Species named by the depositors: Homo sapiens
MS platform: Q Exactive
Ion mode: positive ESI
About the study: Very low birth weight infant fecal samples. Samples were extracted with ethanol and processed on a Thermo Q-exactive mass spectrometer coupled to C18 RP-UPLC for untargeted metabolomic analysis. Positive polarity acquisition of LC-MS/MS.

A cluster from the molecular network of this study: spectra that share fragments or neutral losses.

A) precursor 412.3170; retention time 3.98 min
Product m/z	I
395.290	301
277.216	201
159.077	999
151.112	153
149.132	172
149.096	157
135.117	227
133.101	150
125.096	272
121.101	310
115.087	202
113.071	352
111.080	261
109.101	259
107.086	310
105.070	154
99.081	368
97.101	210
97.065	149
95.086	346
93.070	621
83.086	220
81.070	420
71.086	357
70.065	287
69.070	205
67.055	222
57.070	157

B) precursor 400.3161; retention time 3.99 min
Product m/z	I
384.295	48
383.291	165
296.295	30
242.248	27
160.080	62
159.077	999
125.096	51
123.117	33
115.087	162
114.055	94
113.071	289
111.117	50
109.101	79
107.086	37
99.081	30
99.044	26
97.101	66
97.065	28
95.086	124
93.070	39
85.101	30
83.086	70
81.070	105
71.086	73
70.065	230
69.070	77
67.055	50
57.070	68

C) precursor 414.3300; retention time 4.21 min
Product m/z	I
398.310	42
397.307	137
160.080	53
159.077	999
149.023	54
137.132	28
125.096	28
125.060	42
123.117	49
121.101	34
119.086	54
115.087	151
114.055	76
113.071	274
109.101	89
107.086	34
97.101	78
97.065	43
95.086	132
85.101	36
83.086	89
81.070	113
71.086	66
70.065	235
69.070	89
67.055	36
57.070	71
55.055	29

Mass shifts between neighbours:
B to A: +12.001, +C
A to C: +2.013, +H2

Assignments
A: C22H41N3O4, [M+H]+: FA 16:1 amide of citrulline or an isomer (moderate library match). Double-bond position and branching are not determined. Class: N-acyl amide.
B: Likely formula C21H41N3O4 ([M+H]+, ion C21H42N3O4+). Likely class: Carboxylic acids and derivatives.
C: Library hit: Citrulline-C16:0; C22H43N3O4; [M+H]+; CCCCCCCCCCCCCCCC(=O)NC(CCCNC(N)=O)C(=O)O. Chain isomers are possible.
